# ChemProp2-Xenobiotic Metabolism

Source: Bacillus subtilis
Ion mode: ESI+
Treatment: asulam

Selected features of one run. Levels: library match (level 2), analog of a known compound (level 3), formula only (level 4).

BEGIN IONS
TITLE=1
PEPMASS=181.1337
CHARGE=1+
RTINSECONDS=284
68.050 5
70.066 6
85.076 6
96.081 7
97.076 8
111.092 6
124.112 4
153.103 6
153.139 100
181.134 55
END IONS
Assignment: Composition C10H17N2O+; not identified further. Confidence 1.00.
Peak assignments: 181.134 precursor; 153.139 C9H17N2+ (CO lost); 153.103 C8H13N2O+ (C2H4 lost); 124.112 C8H14N+ (C2H3NO lost); 111.092 C6H11N2+ (C4H6O lost); 97.076 C5H9N2+ (C5H8O lost); 96.081 C6H10N+ (C4H7NO lost); 85.076 C4H9N2+ (C6H8O lost); 70.066 C4H8N+ (C6H9NO lost); 68.050 C4H6N+ (C6H11NO lost)

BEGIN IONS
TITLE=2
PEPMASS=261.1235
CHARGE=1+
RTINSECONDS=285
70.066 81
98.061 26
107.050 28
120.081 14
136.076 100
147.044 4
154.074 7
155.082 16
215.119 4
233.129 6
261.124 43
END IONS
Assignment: [M+H]+ of cyclo(tyrosyl-prolyl) (C14H16N2O3); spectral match. O=C1C(Cc2ccc(O)cc2)N=C(O)C2CCCN12.
Peak assignments: 261.124 precursor; 233.129 C13H17N2O2+ (CO lost); 155.082 C7H11N2O2+ (*C1N=C(O)C2CCCN2C1=O); 147.044 C9H7O2+ (C5H10N2O lost); 136.076 C8H10NO+ tyrosine immonium; 107.050 C7H7O+ hydroxybenzyl; 98.061 C5H8NO+ (C9H9NO2 lost); 70.066 C4H8N+ pyrrolinium (proline/pyrrolidine immonium)

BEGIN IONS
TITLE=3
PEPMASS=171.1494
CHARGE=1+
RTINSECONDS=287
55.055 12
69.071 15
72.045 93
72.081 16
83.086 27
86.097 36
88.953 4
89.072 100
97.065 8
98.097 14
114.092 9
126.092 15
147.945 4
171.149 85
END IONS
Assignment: Ion C9H19N2O+, likely [M+H]+ of C9H18N2O; structure open. Confidence 0.94.
Peak assignments: 171.149 precursor; 126.092 C7H12NO+ (C2H7N lost); 114.092 C6H12NO+ (C3H7N lost); 98.097 C6H12N+ (C3H7NO lost); 97.065 C6H9O+ (C3H10N2 lost); 89.072 C3H9N2O+ (C6H10 lost); 86.097 C5H12N+ (C4H7NO lost); 83.086 C6H11+ (C3H8N2O lost); 72.081 C4H10N+ (C5H9NO lost); 72.045 C3H6NO+ (C6H13N lost); 69.071 C5H9+ (C4H10N2O lost); 55.055 C4H7+ (C5H12N2O lost)
Chance of each structure for C9H18N2O [M+H]+: 3-Cyclohexyl-1,1-dimethylurea, CN(C)C(=O)NC1CCCCC1, p=0.24; not listed, p=0.76

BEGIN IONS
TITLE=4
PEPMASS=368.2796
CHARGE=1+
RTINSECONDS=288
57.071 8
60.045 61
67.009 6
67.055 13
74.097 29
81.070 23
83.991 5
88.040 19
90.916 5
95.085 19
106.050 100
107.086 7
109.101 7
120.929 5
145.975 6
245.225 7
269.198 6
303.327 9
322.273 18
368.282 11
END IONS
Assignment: Composition C21H38NO4+; not identified further. Confidence 1.00.
Peak assignments: 368.282 precursor; 109.101 C8H13+; 107.086 C8H11+; 106.050 C3H8NO3+; 95.085 C7H11+; 88.040 C3H6NO2+; 81.070 C6H9+; 74.097 C4H12N+; 67.055 C5H7+; 60.045 C2H6NO+; 57.071 C4H9+

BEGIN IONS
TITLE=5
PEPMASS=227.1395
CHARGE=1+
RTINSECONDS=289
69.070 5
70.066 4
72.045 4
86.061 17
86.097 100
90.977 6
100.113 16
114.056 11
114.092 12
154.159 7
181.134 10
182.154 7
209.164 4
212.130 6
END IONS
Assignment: Ion C11H19N2O3+, likely [M+H]+ of C11H18N2O3; structure open. Confidence 0.82.
Peak assignments: 181.134 C10H17N2O+ (CH2O2 lost); 114.092 C6H12NO+ (C5H7NO2 lost); 114.056 C5H8NO2+ (C6H11NO lost); 100.113 C6H14N+ (C5H5NO3 lost); 86.097 C5H12N+ (C6H7NO3 lost); 86.061 C4H8NO+ (C7H11NO2 lost); 72.045 C3H6NO+ (C8H13NO2 lost); 70.066 C4H8N+ (C7H11NO3 lost); 69.070 C5H9+ (C6H10N2O3 lost)
Chance of each structure for C11H18N2O3 [M+H]+: cyclo(L-Leu-L-4-Hyp), CC(C)CC1NC(=O)C2CC(O)CN2C1=O, p=0.15; CC(C)CC1NC(=O)C2C(O)CCN2C1=O, p=0.11; CCC(C)C1NC(=O)C2CC(O)CN2C1=O, p=0.06; CCC(C)C1NC(=O)C2C(O)CCN2C1=O, p=0.04; CC(C)CC1N=C(O)C2CCC(O)N2C1=O, p=0.03; not listed, p=0.61

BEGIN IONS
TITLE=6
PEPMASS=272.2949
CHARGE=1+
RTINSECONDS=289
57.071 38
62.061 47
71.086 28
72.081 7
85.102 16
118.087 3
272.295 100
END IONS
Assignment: Ion C17H38NO+, likely [M+H]+ of C17H37NO; structure open. Confidence 0.99.
Peak assignments: 272.295 precursor; 85.102 C6H13+ (C11H25NO lost); 72.081 C4H10N+; 71.086 C5H11+; 62.061 C2H8NO+; 57.071 C4H9+
Chance of each structure for C17H37NO [M+H]+: CCCCCCCCCCCCCC(C)NCCO (in silico), p=0.12; 2-pentadecoxyethanamine, CCCCCCCCCCCCCCCOCCN, p=0.10; not listed, p=0.78

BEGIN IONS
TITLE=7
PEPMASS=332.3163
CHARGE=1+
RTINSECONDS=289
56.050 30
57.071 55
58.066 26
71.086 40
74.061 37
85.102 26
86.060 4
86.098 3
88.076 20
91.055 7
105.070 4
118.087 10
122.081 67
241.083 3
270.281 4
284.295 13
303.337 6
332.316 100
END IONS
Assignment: Composition C19H42NO3+; not identified further. Confidence 0.95.
Peak assignments: 332.316 precursor; 284.295 C18H38NO+ (CH4O2 lost); 270.281 C17H36NO+ (C2H6O2 lost); 122.081 C4H12NO3+; 118.087 C5H12NO2+; 105.070 C8H9+; 91.055 C7H7+; 88.076 C4H10NO+; 86.098 C5H12N+; 86.060 C4H8NO+; 85.102 C6H13+; 74.061 C3H8NO+; 71.086 C5H11+; 58.066 C3H8N+; 57.071 C4H9+; 56.050 C3H6N+
Chance of each structure for C19H42NO3 [M]+: CCCCCCCCCCCCCCC[N+](O)(CCO)CCO (in silico), p=0.15; not listed, p=0.85

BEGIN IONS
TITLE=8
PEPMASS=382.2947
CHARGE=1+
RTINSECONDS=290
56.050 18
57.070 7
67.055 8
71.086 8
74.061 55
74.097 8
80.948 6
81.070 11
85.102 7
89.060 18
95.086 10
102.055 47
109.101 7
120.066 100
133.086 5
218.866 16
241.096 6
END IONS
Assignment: Ion formula probably C22H40NO4+. Confidence 0.73.
Peak assignments: 120.066 C4H10NO3+; 109.101 C8H13+; 102.055 C4H8NO2+; 95.086 C7H11+; 85.102 C6H13+; 81.070 C6H9+; 74.097 C4H12N+; 74.061 C3H8NO+; 71.086 C5H11+; 67.055 C5H7+; 57.070 C4H9+; 56.050 C3H6N+

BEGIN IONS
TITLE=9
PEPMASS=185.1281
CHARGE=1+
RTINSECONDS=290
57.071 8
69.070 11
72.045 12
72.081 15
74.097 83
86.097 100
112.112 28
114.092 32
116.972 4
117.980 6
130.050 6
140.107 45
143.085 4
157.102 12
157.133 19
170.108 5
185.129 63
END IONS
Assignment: Composition C9H17N2O2+; not identified further. Confidence 1.00.
Peak assignments: 185.129 precursor; 157.133 C8H17N2O+ (CO lost); 140.107 C8H14NO+ (CH3NO lost); 114.092 C6H12NO+ (C3H5NO lost); 112.112 C7H14N+ (C2H3NO2 lost); 86.097 C5H12N+ (C4H5NO2 lost); 74.097 C4H12N+ (C5H5NO2 lost); 72.081 C4H10N+ (C5H7NO2 lost); 72.045 C3H6NO+ (C6H11NO lost); 69.070 C5H9+ (C4H8N2O2 lost); 57.071 C4H9+ (C5H8N2O2 lost)
Chance of each structure for C9H16N2O2 [M+H]+: 3-methyl-6-(2-methylpropyl)piperazine-2,5-dione, CC(C)CC1NC(=O)C(C)NC1=O, p=0.16; 3-[(2S)-Butan-2-yl]-6-methylpiperazine-2,5-dione, CCC(C)C1NC(=O)C(C)NC1=O, p=0.08; not listed, p=0.76

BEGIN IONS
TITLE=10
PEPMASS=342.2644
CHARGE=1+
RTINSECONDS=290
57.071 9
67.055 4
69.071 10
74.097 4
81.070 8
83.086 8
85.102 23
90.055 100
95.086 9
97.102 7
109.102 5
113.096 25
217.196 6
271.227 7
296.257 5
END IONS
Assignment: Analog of FA 16:2 amide of alanine; mass difference +18.0106, +H2O. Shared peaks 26, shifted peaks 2. Ion formula C19H36NO4+. Probably water added: a hydrated form, or a less dehydrated ion of the same compound; the site is not known. The formula is firmer than the structure.
Peak assignments: 217.196 C16H25+ (C3H11NO4 lost); 113.096 C7H13O+; 109.102 C8H13+; 97.102 C7H13+; 95.086 C7H11+; 90.055 C3H8NO2+; 83.086 C6H11+; 81.070 C6H9+; 69.071 C5H9+; 67.055 C5H7+; 57.071 C4H9+

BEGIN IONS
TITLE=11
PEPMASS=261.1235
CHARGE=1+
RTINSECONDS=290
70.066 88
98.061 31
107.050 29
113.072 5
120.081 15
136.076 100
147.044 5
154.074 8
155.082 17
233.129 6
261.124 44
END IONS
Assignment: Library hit: cyclo(tyrosyl-prolyl); C14H16N2O3; [M+H]+; C1CCC2C(O)=NC(Cc3ccc(O)cc3)C(=O)N12.
Peak assignments: 261.124 precursor; 233.129 C13H17N2O2+ (CO lost); 155.082 C7H11N2O2+ (*C1N=C(O)C2CCCN2C1=O); 147.044 C9H7O2+ (C5H10N2O lost); 136.076 C8H10NO+ tyrosine immonium; 113.072 C5H9N2O+ (C9H8O2 lost); 107.050 C7H7O+ hydroxybenzyl; 98.061 C5H8NO+ (C9H9NO2 lost); 70.066 C4H8N+ pyrrolinium (proline/pyrrolidine immonium)

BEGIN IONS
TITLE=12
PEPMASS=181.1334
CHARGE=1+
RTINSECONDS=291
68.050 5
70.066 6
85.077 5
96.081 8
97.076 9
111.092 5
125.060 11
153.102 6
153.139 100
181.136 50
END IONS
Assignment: Composition C10H17N2O+; not identified further. Confidence 1.00.
Peak assignments: 181.136 precursor; 153.139 C9H17N2+ (CO lost); 153.102 C8H13N2O+ (C2H4 lost); 111.092 C6H11N2+ (C4H6O lost); 97.076 C5H9N2+ (C5H8O lost); 96.081 C6H10N+ (C4H7NO lost); 85.077 C4H9N2+ (C6H8O lost); 70.066 C4H8N+ (C6H9NO lost); 68.050 C4H6N+ (C6H11NO lost)

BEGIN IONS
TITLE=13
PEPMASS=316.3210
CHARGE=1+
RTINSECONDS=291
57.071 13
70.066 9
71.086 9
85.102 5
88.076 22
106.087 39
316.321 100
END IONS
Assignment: Composition C19H42NO2+; not identified further. Confidence 1.00.
Peak assignments: 316.321 precursor; 85.102 C6H13+; 71.086 C5H11+; 57.071 C4H9+

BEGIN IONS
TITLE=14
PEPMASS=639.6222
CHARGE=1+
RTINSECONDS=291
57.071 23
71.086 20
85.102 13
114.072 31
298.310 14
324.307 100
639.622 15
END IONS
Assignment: Unassigned.

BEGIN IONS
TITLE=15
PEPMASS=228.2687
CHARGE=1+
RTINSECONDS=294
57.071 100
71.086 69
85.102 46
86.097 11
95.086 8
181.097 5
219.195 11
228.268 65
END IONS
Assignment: Composition C15H34N+; not identified further. Likely class: Organonitrogen compounds. Confidence 1.00.
Peak assignments: 228.268 precursor; 86.097 C5H12N+ (C10H22 lost); 85.102 C6H13+ (C9H21N lost); 71.086 C5H11+ (C10H23N lost); 57.071 C4H9+ (C11H25N lost)

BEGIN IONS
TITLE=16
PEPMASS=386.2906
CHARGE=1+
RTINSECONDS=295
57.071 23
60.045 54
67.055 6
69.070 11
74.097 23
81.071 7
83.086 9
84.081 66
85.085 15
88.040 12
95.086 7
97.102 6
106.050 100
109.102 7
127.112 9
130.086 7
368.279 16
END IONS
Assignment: Ion C21H40NO5+, likely [M+H]+ of C21H39NO5; structure open. Confidence 0.96.
Peak assignments: 368.279 C21H38NO4+ (H2O lost); 130.086 C6H12NO2+; 127.112 C8H15O+; 109.102 C8H13+; 106.050 C3H8NO3+; 97.102 C7H13+; 95.086 C7H11+; 88.040 C3H6NO2+; 84.081 C5H10N+; 83.086 C6H11+; 81.071 C6H9+; 74.097 C4H12N+; 69.070 C5H9+; 67.055 C5H7+; 60.045 C2H6NO+; 57.071 C4H9+

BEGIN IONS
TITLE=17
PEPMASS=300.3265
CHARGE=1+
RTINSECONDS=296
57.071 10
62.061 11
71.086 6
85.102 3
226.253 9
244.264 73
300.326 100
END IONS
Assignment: Ion C19H42NO+, likely [M+H]+ of C19H41NO; structure open. Confidence 0.93.
Peak assignments: 300.326 precursor; 244.264 C15H34NO+ (C4H8 lost); 226.253 C15H32N+ (C4H10O lost); 85.102 C6H13+; 71.086 C5H11+; 62.061 C2H8NO+; 57.071 C4H9+

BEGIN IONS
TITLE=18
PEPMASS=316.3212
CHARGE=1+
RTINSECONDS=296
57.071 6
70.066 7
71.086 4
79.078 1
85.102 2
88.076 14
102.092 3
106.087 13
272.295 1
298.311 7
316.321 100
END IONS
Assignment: Composition C19H42NO2+; not identified further. Confidence 1.00.
Peak assignments: 316.321 precursor; 298.311 C19H40NO+ (H2O lost); 272.295 C17H38NO+ (C2H4O lost); 85.102 C6H13+; 71.086 C5H11+; 57.071 C4H9+

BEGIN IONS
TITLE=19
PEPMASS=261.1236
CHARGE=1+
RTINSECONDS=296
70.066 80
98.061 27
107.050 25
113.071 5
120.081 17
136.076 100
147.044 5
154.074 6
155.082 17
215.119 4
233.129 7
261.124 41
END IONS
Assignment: cyclo(tyrosyl-prolyl), C14H16N2O3, [M+H]+, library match (level 2). SMILES O=C1C(Cc2ccc(O)cc2)N=C(O)C2CCCN12.
Peak assignments: 261.124 precursor; 233.129 C13H17N2O2+ (CO lost); 155.082 C7H11N2O2+ (*C1N=C(O)C2CCCN2C1=O); 147.044 C9H7O2+ (C5H10N2O lost); 136.076 C8H10NO+ tyrosine immonium; 113.071 C5H9N2O+ (C9H8O2 lost); 107.050 C7H7O+ hydroxybenzyl; 98.061 C5H8NO+ (C9H9NO2 lost); 70.066 C4H8N+ pyrrolinium (proline/pyrrolidine immonium)

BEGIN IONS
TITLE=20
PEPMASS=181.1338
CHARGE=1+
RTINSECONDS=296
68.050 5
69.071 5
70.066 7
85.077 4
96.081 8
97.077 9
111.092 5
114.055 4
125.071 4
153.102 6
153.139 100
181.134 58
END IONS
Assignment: Composition C10H17N2O+; not identified further. Confidence 1.00.
Peak assignments: 181.134 precursor; 153.139 C9H17N2+ (CO lost); 153.102 C8H13N2O+ (C2H4 lost); 125.071 C6H9N2O+ (C4H8 lost); 111.092 C6H11N2+ (C4H6O lost); 97.077 C5H9N2+ (C5H8O lost); 96.081 C6H10N+ (C4H7NO lost); 85.077 C4H9N2+ (C6H8O lost); 70.066 C4H8N+ (C6H9NO lost); 69.071 C5H9+ (C5H8N2O lost); 68.050 C4H6N+ (C6H11NO lost)
